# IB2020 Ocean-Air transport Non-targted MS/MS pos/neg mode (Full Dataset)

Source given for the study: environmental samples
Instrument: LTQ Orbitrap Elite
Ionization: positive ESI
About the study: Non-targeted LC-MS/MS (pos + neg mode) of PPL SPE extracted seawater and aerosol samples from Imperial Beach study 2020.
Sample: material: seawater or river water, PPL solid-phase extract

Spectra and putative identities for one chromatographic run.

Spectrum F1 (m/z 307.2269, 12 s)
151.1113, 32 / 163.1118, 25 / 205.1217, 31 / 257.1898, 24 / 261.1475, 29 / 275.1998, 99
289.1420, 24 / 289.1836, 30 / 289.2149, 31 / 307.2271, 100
Ion formula C19H31O3+; adduct and structure open. Confidence 1.00.
Fragment ions: 307.2271: C19H31O3+ (precursor) | 289.2149: C19H29O2+ loss of H2O | 275.1998: C18H27O2+ loss of CH4O | 257.1898: C18H25O+ loss of CH6O2 | 205.1217: C13H17O2+ | 163.1118: C11H15O+ | 151.1113: C10H15O+
Chance of each structure for C19H30O3 [M+H]+: CCC=CCC1=C(CCCCCCCC(=O)OC)CCC1=O (in silico) 0.11 | CCCC=CC1=C(CCCCCCCC(=O)OC)C(=O)CC1 0.06 | CCC=CC=COC=CC=CCCCCCCCC(=O)OC 0.03 | not listed 0.80

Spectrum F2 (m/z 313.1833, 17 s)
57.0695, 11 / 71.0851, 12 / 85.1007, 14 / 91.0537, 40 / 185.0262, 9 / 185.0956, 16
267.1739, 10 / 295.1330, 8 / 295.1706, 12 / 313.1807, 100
Ion C17H29O3S+, likely [M+H]+ of C17H28O3S; structure open. Class: Benzene and substituted derivatives. Confidence 0.94.
Fragment ions: 313.1807: C17H29O3S+ (precursor) | 295.1706: C17H27O2S+ loss of H2O | 185.0262: C8H9O3S+ | 91.0537: C7H7+ | 85.1007: C6H13+ | 71.0851: C5H11+ | 57.0695: C4H9+

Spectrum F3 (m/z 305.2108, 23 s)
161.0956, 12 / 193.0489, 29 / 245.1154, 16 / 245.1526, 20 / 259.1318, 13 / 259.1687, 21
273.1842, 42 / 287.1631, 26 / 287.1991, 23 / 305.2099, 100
Ion formula C19H29O3+; adduct and structure open. Confidence 0.98.
Fragment ions: 305.2099: C19H29O3+ (precursor) | 287.1991: C19H27O2+ loss of H2O | 273.1842: C18H25O2+ loss of CH4O | 259.1687: C17H23O2+ loss of C2H6O | 245.1526: C16H21O2+ loss of C3H8O | 161.0956: C11H13O+

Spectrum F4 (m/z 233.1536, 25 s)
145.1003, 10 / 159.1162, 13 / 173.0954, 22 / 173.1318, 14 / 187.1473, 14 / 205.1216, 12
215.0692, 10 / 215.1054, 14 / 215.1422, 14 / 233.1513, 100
Ion formula C15H21O2+; adduct and structure open. Confidence 1.00.
Fragment ions: 233.1513: C15H21O2+ (precursor) | 215.1422: C15H19O+ loss of H2O | 205.1216: C13H17O2+ loss of C2H4 | 187.1473: C14H19+ loss of CH2O2 | 173.1318: C13H17+ loss of C2H4O2 | 173.0954: C12H13O+ loss of C3H8O | 159.1162: C12H15+ loss of C3H6O2 | 145.1003: C11H13+ loss of C4H8O2

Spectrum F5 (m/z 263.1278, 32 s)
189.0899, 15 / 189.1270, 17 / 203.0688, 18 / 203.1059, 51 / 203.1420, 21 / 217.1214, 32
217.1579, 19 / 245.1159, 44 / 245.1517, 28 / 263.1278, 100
Ion formula C15H19O4+; adduct and structure open. Confidence 1.00.
Fragment ions: 263.1278: C15H19O4+ (precursor) | 245.1159: C15H17O3+ loss of H2O | 217.1214: C14H17O2+ loss of CH2O2 | 203.1059: C13H15O2+ loss of C2H4O2 | 203.0688: C12H11O3+ loss of C3H8O | 189.1270: C13H17O+ loss of C2H2O3 | 189.0899: C12H13O2+ loss of C3H6O2

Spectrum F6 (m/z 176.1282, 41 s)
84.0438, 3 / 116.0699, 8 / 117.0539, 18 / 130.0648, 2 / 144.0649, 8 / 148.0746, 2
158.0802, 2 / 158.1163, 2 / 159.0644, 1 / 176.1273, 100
Ion formula C8H18NO3+; adduct and structure open. Confidence 1.00.
Fragment ions: 176.1273: C8H18NO3+ (precursor) | 158.1163: C8H16NO2+ loss of H2O | 117.0539: C5H9O3+ loss of C3H9N | 116.0699: C5H10NO2+ loss of C3H8O | 84.0438: C4H6NO+ loss of C4H12O2
Chance of each structure for C8H18NO3 [M]+: [(2R)-2-hydroxy-4-methoxy-4-oxobutyl]-trimethylazanium, COC(=O)CC(O)C[N+](C)(C)C 0.47 | not listed 0.53

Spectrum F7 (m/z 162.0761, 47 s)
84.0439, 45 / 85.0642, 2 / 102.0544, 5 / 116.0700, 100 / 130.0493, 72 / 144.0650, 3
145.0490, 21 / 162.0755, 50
Level 2: Glutamic acid gamma methyl ester | C6H11NO4 | [M+H]+ | COC(=O)CCC(N)C(=O)O.
Fragment ions: 162.0755: C6H12NO4+ (precursor) | 145.0490: C6H9O4+ loss of NH3 | 144.0650: C6H10NO3+ loss of H2O | 130.0493: C5H8NO3+ loss of CH4O | 116.0700: C5H10NO2+ loss of CH2O2 | 102.0544: C4H8NO2+ (piece *CCC(N)C(=O)O) | 84.0439: C4H6NO+ loss of C2H6O3

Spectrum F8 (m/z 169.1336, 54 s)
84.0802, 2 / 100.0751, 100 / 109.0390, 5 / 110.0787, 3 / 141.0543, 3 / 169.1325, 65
Ion formula C9H17N2O+; adduct and structure open. Confidence 0.99.
Fragment ions: 169.1325: C9H17N2O+ (precursor) | 100.0751: C5H10NO+ loss of C4H7N

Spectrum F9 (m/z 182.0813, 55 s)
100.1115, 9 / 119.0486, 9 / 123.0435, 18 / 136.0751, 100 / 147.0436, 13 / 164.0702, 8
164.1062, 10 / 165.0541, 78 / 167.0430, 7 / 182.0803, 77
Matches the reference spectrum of Tyrosine. Formula C9H11NO3, ion [M+H]+, structure NC(Cc1ccc(O)cc1)C(=O)O. Compound class: Organic acids and derivatives / Carboxylic acids and derivatives.
Fragment ions: 182.0803: C9H12NO3+ (precursor) | 165.0541: C9H9O3+ loss of NH3 | 147.0436: C9H7O2+ loss of H2O + NH3 | 136.0751: C8H10NO+ loss of CH2O2 | 123.0435: C7H7O2+ loss of C2H5NO | 119.0486: C8H7O+ loss of CH5NO2

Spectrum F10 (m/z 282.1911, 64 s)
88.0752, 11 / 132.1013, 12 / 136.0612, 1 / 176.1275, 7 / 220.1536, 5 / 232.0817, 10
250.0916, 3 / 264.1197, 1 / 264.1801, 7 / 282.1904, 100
Ion C12H28NO6+, likely [M+H]+ of C12H27NO6; structure open. Confidence 0.94.
Fragment ions: 282.1904: C12H28NO6+ (precursor) | 264.1801: C12H26NO5+ loss of H2O | 220.1536: C10H22NO4+ loss of C2H6O2 | 176.1275: C8H18NO3+ | 132.1013: C6H14NO2+ | 88.0752: C4H10NO+
Chance of each structure for C12H27NO6 [M+H]+: OCCOCCOCCOCCN(CCO)CCO 0.43 | OCCOCCNCCOCCOCCOCCO 0.10 | OCCNCCOCCOCCOCCOCCO 0.04 | 2-[2-[bis[2-(2-hydroxyethoxy)ethyl]amino]ethoxy]ethanol, OCCOCCN(CCOCCO)CCOCCO 0.03 | not listed 0.40

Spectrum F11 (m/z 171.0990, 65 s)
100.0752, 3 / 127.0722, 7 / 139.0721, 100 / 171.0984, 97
Ion C5H11N6O+, likely [M+H]+ of C5H10N6O; structure open. Confidence 0.90.
Chance of each structure for C5H10N6O [M+H]+: 2-N-(methoxymethyl)-1,3,5-triazine-2,4,6-triamine, COCNc1nc(N)nc(N)n1 0.37 | 2-N-methoxy-2-N-methyl-1,3,5-triazine-2,4,6-triamine, CON(C)c1nc(N)nc(N)n1 0.05 | not listed 0.58

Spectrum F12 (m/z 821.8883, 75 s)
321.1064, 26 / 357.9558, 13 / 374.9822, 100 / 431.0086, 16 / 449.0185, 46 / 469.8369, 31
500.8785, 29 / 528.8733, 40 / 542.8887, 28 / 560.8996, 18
Ion formula C30H19Br2ClF3N3NaO6S+; adduct and structure open. Class: Benzene and substituted derivatives. Confidence 1.00.

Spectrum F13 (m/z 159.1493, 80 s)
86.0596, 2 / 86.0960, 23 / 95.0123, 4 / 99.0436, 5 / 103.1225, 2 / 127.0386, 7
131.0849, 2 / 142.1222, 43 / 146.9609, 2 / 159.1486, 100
Ion C8H19N2O+, likely [M+H]+ of C8H18N2O; structure open. Confidence 1.00.
Fragment ions: 159.1486: C8H19N2O+ (precursor) | 142.1222: C8H16NO+ loss of NH3 | 103.1225: C5H15N2+ loss of C3H4O | 86.0960: C5H12N+ loss of C3H7NO | 86.0596: C4H8NO+ loss of C4H11N
Chance of each structure for C8H18N2O [M+H]+: CC=C(O)NCCCCCN (in silico) 0.18 | not listed 0.82

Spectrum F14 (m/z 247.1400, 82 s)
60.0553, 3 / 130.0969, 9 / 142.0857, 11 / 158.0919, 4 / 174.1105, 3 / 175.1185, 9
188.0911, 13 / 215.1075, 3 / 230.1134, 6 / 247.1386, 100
Ion C9H19N4O4+, likely [M+H]+ of C9H18N4O4; structure open. Class: Carboxylic acids and derivatives. Confidence 0.92.
Fragment ions: 247.1386: C9H19N4O4+ (precursor) | 230.1134: C9H16N3O4+ loss of NH3 | 188.0911: C8H14NO4+ loss of CH5N3 | 175.1185: C6H15N4O2+ loss of C3H4O2 | 158.0919: C6H12N3O2+ loss of C3H7NO2 | 142.0857: C7H12NO2+ | 130.0969: C5H12N3O+
Chance of each structure for C9H18N4O4 [M+H]+: Octopine, CC(NC(CCCNC(=N)N)C(=O)O)C(=O)O 0.44 | not listed 0.56

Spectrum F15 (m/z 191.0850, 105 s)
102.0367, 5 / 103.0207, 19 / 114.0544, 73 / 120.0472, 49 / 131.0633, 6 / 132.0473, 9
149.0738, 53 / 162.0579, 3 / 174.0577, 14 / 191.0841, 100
Ion C7H15N2O2S+, likely [M+H]+ of C7H14N2O2S; structure open. Class: Carboxylic acids and derivatives. Confidence 0.90.
Fragment ions: 191.0841: C7H15N2O2S+ (precursor) | 174.0577: C7H12NO2S+ loss of NH3 | 162.0579: C6H12NO2S+ loss of CH3N | 149.0738: C5H13N2OS+ loss of C2H2O | 132.0473: C5H10NOS+ loss of C2H5NO | 131.0633: C5H11N2S+ loss of C2H4O2 | 120.0472: C4H10NOS+ loss of C3H5NO | 114.0544: C5H8NO2+ loss of C2H7NS | 103.0207: C4H7OS+ loss of C3H8N2O | 102.0367: C4H8NS+ loss of C3H7NO2
Chance of each structure for C7H14N2O2S [M+H]+: S-[2-(3-aminopropanoylamino)ethyl] ethanethioate, CC(=O)SCCNC(=O)CCN 0.38 | CC(=O)NCCC(=O)SCCN (in silico) 0.04 | not listed 0.58

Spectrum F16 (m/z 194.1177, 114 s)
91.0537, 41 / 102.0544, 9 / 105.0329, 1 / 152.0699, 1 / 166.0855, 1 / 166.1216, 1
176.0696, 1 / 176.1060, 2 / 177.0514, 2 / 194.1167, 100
Ion formula C11H16NO2+; adduct and structure open. Confidence 0.99.
Fragment ions: 194.1167: C11H16NO2+ (precursor) | 176.1060: C11H14NO+ loss of H2O | 102.0544: C4H8NO2+ loss of C7H8 | 91.0537: C7H7+

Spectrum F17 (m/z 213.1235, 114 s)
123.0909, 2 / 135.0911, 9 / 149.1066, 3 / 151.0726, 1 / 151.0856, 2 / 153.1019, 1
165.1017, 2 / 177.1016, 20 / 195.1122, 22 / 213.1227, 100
Ion C10H17N2O3+, likely [M+H]+ of C10H16N2O3; structure open. Class: Diazines. Confidence 0.99.
Fragment ions: 213.1227: C10H17N2O3+ (precursor) | 195.1122: C10H15N2O2+ loss of H2O | 177.1016: C10H13N2O+ loss of 2 H2O | 165.1017: C9H13N2O+ loss of CH4O2 | 153.1019: C8H13N2O+ loss of C2H4O2 | 151.0856: C8H11N2O+ loss of C2H6O2 | 149.1066: C9H13N2+ loss of CH2O2 + H2O | 135.0911: C8H11N2+ loss of C2H6O3 | 123.0909: C7H11N2+ loss of C3H6O3
Chance of each structure for C10H16N2O3 [M+H]+: Cc1cnc(C)c(CC(O)C(O)CO)n1 (in silico) 0.08 | 4-(5,6-dimethylpyrazin-2-yl)butane-1,2,3-triol, Cc1ncc(CC(O)C(O)CO)nc1C 0.07 | Cc1cnc(CC(O)C(O)CO)c(C)n1 (in silico) 0.04 | not listed 0.81

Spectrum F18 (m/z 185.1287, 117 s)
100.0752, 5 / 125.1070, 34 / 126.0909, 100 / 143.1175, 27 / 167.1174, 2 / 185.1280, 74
Ion formula C9H17N2O2+; adduct and structure open. Confidence 0.99.
Fragment ions: 185.1280: C9H17N2O2+ (precursor) | 143.1175: C7H15N2O+ loss of C2H2O | 126.0909: C7H12NO+ loss of C2H5NO | 125.1070: C7H13N2+ loss of C2H4O2 | 100.0752: C5H10NO+ loss of C4H7NO

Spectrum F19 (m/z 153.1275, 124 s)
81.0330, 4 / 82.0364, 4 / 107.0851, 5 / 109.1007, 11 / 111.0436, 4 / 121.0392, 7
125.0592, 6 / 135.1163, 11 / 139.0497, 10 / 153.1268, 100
Ion formula C10H17O+; adduct and structure open. Confidence 1.00.
Fragment ions: 153.1268: C10H17O+ (precursor) | 135.1163: C10H15+ loss of H2O | 109.1007: C8H13+ loss of C2H4O | 107.0851: C8H11+ loss of C2H6O | 81.0330: C5H5O+ loss of C5H12
Chance of each structure for C10H16O [M+H]+: dihydrocarvone, C=C(C)C1CCC(C)C(=O)C1 0.12 | Carveol, C=C(C)C1CC=C(C)C(O)C1 0.07 | not listed 0.81

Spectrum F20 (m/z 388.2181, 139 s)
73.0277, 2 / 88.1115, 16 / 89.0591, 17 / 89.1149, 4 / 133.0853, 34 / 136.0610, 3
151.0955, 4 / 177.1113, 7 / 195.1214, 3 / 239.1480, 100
Ion C15H34NO10+, likely [M+NH4]+ of C15H30O10; structure open. Class: Organooxygen compounds. Confidence 0.95.
Fragment ions: 239.1480: C10H23O6+ | 177.1113: C8H17O4+ | 133.0853: C6H13O3+ | 89.0591: C4H9O2+
Chance of each structure for C15H30O10 [M+NH4]+: OCCOCCOCCOCCOCCOC1OCC(O)C(O)C1O (in silico) 0.16 | OCCOCCOCCOCCOCCOC1OC(CO)C(O)C1O (in silico) 0.03 | not listed 0.81

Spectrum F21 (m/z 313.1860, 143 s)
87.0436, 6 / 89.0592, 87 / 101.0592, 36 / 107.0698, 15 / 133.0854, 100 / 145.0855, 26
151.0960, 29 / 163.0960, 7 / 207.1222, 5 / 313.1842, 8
Ion C13H29O8+, likely [M+H]+ of C13H28O8; structure open. Class: Glycerolipids. Confidence 0.99.
Fragment ions: 313.1842: C13H29O8+ (precursor) | 207.1222: C9H19O5+ | 163.0960: C7H15O4+ | 151.0960: C6H15O4+ | 145.0855: C7H13O3+ | 133.0854: C6H13O3+ | 107.0698: C4H11O3+ | 101.0592: C5H9O2+ | 89.0592: C4H9O2+ | 87.0436: C4H7O2+

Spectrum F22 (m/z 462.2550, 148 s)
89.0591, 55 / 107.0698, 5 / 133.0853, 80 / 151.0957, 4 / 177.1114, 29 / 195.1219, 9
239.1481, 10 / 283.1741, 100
Ion C18H40NO12+, likely [M+NH4]+ of C18H36O12; structure open. Class: Organooxygen compounds. Confidence 0.98.
Fragment ions: 283.1741: C12H27O7+ | 239.1481: C10H23O6+ | 195.1219: C8H19O5+ | 177.1114: C8H17O4+ | 133.0853: C6H13O3+ | 107.0698: C4H11O3+ | 89.0591: C4H9O2+
Chance of each structure for C18H36O12 [M+NH4]+: OCCOCCOCCOCCOCCOCCOC1OC(CO)C(O)C(O)C1O (in silico) 0.20 | not listed 0.80

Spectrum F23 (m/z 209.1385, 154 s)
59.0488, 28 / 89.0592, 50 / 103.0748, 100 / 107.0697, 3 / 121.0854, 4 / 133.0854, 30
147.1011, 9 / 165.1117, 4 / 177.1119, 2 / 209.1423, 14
Ion formula C9H21O5+; adduct and structure open. Class: Organooxygen compounds. Confidence 1.00.
Fragment ions: 165.1117: C7H17O4+ loss of C2H4O | 147.1011: C7H15O3+ loss of C2H6O2 | 133.0854: C6H13O3+ loss of C3H8O2 | 121.0854: C5H13O3+ loss of C4H8O2 | 103.0748: C5H11O2+ | 89.0592: C4H9O2+ | 59.0488: C3H7O+

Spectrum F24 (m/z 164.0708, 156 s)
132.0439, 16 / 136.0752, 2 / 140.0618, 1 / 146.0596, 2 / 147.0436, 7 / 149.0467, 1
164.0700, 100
Ion formula C9H10NO2+; adduct and structure open. Confidence 1.00.
Fragment ions: 164.0700: C9H10NO2+ (precursor) | 147.0436: C9H7O2+ loss of NH3 | 146.0596: C9H8NO+ loss of H2O | 136.0752: C8H10NO+ loss of CO | 132.0439: C8H6NO+ loss of CH4O

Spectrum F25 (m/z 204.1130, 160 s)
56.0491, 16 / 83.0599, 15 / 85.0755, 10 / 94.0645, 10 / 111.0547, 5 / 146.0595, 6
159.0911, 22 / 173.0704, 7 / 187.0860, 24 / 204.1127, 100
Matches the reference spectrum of 4-Aminoantipyrine. Formula C11H13N3O, ion [M+H]+, structure Cc1c(N)c(=O)n(-c2ccccc2)n1C. Belongs to Organoheterocyclic compounds > Azoles.
Fragment ions: 204.1127: C11H14N3O+ (precursor) | 187.0860: C11H11N2O+ loss of NH3 | 173.0704: C10H9N2O+ loss of CH5N | 159.0911: C10H11N2+ loss of CH3NO | 146.0595: C9H8NO+ loss of C2H6N2 | 111.0547: C5H7N2O+ loss of C6H7N | 94.0645: C6H8N+ | 85.0755: C4H9N2+ | 83.0599: C4H7N2+ | 56.0491: C3H6N+

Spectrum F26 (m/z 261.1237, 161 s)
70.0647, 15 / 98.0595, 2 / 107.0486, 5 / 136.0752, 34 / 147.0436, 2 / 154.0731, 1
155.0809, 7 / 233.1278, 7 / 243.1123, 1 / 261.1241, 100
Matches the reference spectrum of cyclo(tyrosyl-prolyl). Formula C14H16N2O3, ion [M+H]+, structure C12CCCN1C(=O)C(Cc1ccc(O)cc1)N=C2O. Belongs to Carboxylic acids and derivatives.
Fragment ions: 261.1241: C14H17N2O3+ (precursor) | 233.1278: C13H17N2O2+ loss of CO | 155.0809: C7H11N2O2+ (piece *C1N=C(O)C2CCCN2C1=O) | 147.0436: C9H7O2+ | 136.0752: C8H10NO+ tyrosine immonium | 107.0486: C7H7O+ hydroxybenzyl | 98.0595: C5H8NO+ | 70.0647: C4H8N+ pyrrolinium (proline/pyrrolidine immonium)

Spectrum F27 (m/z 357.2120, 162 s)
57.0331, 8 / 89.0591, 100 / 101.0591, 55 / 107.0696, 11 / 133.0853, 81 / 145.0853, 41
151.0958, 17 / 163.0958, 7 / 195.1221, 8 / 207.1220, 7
Ion C15H33O9+, likely [M+H]+ of C15H32O9; structure open. Class: Glycerolipids. Confidence 1.00.
Fragment ions: 207.1220: C9H19O5+ | 195.1221: C8H19O5+ | 163.0958: C7H15O4+ | 151.0958: C6H15O4+ | 145.0853: C7H13O3+ | 133.0853: C6H13O3+ | 107.0696: C4H11O3+ | 101.0591: C5H9O2+ | 89.0591: C4H9O2+ | 57.0331: C3H5O+
Chance of each structure for C15H32O9 [M+H]+: 1,3-bis[2-[2-(2-hydroxyethoxy)ethoxy]ethoxy]propan-2-ol, OCCOCCOCCOCC(O)COCCOCCOCCO 0.10 | OCCOCCOCCOCCOCC(O)COCCOCCO (in silico) 0.07 | not listed 0.83

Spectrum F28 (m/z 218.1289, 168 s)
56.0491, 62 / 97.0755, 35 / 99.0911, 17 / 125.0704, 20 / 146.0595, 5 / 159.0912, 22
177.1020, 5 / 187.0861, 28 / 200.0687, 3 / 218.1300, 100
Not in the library, but it fragments like Isopyrin (Cc1c(NC(C)C)c(=O)n(-c2ccccc2)n1C) offset by -28.0313 = -C2H4. 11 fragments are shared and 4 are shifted. Likely C12H15N3O, observed as [M+H]+. Treat the relationship as a lead only.
Fragment ions: 218.1300: C12H16N3O+ (precursor) | 187.0861: C11H11N2O+ loss of CH5N | 177.1020: C10H13N2O+ loss of C2H3N | 159.0912: C10H11N2+ loss of C2H5NO | 146.0595: C9H8NO+ loss of C3H8N2 | 125.0704: C6H9N2O+ loss of C6H7N | 99.0911: C5H11N2+ | 97.0755: C5H9N2+ | 56.0491: C3H6N+

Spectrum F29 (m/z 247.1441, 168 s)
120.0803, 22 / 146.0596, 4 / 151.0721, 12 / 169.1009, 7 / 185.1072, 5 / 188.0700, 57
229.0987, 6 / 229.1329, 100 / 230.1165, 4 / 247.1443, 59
Ion formula C14H19N2O2+; adduct and structure open. Confidence 1.00.
Fragment ions: 247.1443: C14H19N2O2+ (precursor) | 230.1165: C14H16NO2+ loss of NH3 | 229.1329: C14H17N2O+ loss of H2O | 188.0700: C11H10NO2+ loss of C3H9N | 185.1072: C12H13N2+ loss of C2H6O2 | 169.1009: C13H13+ loss of CH6N2O2 | 146.0596: C9H8NO+ | 120.0803: C8H10N+

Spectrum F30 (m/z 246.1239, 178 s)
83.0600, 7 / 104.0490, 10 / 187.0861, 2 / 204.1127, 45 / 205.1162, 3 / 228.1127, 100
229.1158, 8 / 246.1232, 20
[M+H]+ of 4-Acetamidoantipyrine (C13H15N3O2); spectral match. n1(C)c(C)c(NC(C)=O)c(=O)n1-c1ccccc1. Class: Organoheterocyclic compounds > Azoles.
Fragment ions: 246.1232: C13H16N3O2+ (precursor) | 228.1127: C13H14N3O+ loss of H2O | 204.1127: C11H14N3O+ loss of C2H2O | 187.0861: C11H11N2O+ (piece *c1c(C)n(C)n(-c2ccccc2)c1=O) | 104.0490: C7H6N+ | 83.0600: C4H7N2+

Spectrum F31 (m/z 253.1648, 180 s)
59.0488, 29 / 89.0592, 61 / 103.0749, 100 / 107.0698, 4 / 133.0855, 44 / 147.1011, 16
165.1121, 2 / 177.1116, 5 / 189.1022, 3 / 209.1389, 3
2,5,8,11,14-Pentaoxahexadecan-16-ol, C11H24O6, [M+H]+, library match (level 2). SMILES COCCOCCOCCOCCOCCO. Belongs to Organooxygen compounds.
Fragment ions: 177.1116: C8H17O4+ loss of C3H8O2 | 147.1011: C7H15O3+ (piece *CCOCCOCCOC) | 133.0855: C6H13O3+ | 103.0749: C5H11O2+ (piece *CCOCCOC) | 89.0592: C4H9O2+ | 59.0488: C3H7O+

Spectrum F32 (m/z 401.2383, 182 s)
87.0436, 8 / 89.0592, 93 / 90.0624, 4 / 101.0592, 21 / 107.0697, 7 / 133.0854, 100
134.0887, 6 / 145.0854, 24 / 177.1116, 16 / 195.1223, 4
Level 3: related to the [M+H]+ ion of Nonaethylene glycol, OCCOCCOCCOCCOCCOCCOCCOCCOCCO, with -CH2 (-14.0157 Da). (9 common, 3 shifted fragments) Formula C17H36O10, [M+H]+. The formula is firmer than the structure.
Fragment ions: 195.1223: C8H19O5+ | 177.1116: C8H17O4+ | 133.0854: C6H13O3+ | 107.0697: C4H11O3+ | 89.0592: C4H9O2+ | 87.0436: C4H7O2+

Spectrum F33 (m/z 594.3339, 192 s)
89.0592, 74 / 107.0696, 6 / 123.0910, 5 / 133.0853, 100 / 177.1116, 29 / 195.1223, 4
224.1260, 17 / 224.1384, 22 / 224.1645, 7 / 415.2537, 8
Ion C24H52NO15+, likely [M+NH4]+ of C24H48O15; structure open. Class: Organooxygen compounds. Confidence 0.94.
Fragment ions: 195.1223: C8H19O5+ | 177.1116: C8H17O4+ | 133.0853: C6H13O3+ | 107.0696: C4H11O3+ | 89.0592: C4H9O2+
Chance of each structure for C24H48O15 [M+NH4]+: OCCOCCOCCOCCOCCOCCOCCOCCOCCOC1OC(CO)C(O)C(O)C1O (in silico) 0.21 | not listed 0.79

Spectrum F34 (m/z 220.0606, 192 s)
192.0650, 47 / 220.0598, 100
Ion C11H10NO4+, likely [M+H]+ of C11H9NO4; structure open. Class: Quinolines and derivatives. Confidence 0.99.
Fragment ions: 220.0598: C11H10NO4+ (precursor) | 192.0650: C10H10NO3+ loss of CO
Chance of each structure for C11H9NO4 [M+H]+: 4-hydroxy-8-methoxyquinoline-2-carboxylic acid, COc1cccc2c(O)cc(C(=O)O)nc12 0.42 | COc1cc(C(=O)O)nc2c(O)cccc12 0.04 | 7-Methoxy-4-oxo-1,4-dihydroquinoline-2-carboxylic acid, COc1ccc2c(=O)cc(C(=O)O)[nH]c2c1 0.04 | 6-Methoxykynurenic acid, COc1ccc2[nH]c(C(=O)O)cc(=O)c2c1 0.03 | not listed 0.47

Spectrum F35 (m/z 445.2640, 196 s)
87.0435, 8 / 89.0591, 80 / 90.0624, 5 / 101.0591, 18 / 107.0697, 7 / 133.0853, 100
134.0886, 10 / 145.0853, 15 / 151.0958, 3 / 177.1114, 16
Ion C19H41O11+, likely [M+H]+ of C19H40O11; structure open. Class: Glycerolipids. Confidence 0.98.
Fragment ions: 177.1114: C8H17O4+ | 145.0853: C7H13O3+ | 133.0853: C6H13O3+ | 107.0697: C4H11O3+ | 101.0591: C5H9O2+ | 89.0591: C4H9O2+ | 87.0435: C4H7O2+

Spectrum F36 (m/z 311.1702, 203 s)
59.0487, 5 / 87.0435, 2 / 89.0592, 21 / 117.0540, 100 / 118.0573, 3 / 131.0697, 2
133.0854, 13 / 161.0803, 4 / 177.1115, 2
Ion formula C13H27O8+; adduct and structure open. Class: Carboxylic acids and derivatives. Confidence 1.00.
Fragment ions: 133.0854: C6H13O3+ | 117.0540: C5H9O3+ | 89.0592: C4H9O2+ | 59.0487: C3H7O+

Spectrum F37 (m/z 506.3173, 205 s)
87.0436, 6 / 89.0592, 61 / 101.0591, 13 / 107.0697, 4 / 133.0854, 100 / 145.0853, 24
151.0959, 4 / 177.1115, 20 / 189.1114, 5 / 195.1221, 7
Level 3: related to the [M+NH4]+ ion of undecaethylene glycol, OCCOCCOCCOCCOCCOCCOCCOCCOCCOCCOCCO, with -CH2 (-14.0157 Da). (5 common, 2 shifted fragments) That gives C21H44O12 ([M+NH4]+). The formula is firmer than the structure.
Fragment ions: 177.1115: C8H17O4+ | 133.0854: C6H13O3+ | 89.0592: C4H9O2+ | 87.0436: C4H7O2+

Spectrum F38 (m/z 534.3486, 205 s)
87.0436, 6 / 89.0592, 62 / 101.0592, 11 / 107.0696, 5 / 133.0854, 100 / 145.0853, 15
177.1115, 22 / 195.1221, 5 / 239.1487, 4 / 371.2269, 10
Level 3: related to the [M+NH4]+ ion of undecaethylene glycol, OCCOCCOCCOCCOCCOCCOCCOCCOCCOCCOCCO, with +CH2 (+14.0157 Da). (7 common, 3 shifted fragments) Likely C23H48O12, observed as [M+NH4]+. Suggests one more CH2 (methylated form or homolog). The link is tentative.
Fragment ions: 177.1115: C8H17O4+ | 145.0853: C7H13O3+ | 133.0854: C6H13O3+ | 101.0592: C5H9O2+ | 89.0592: C4H9O2+ | 87.0436: C4H7O2+
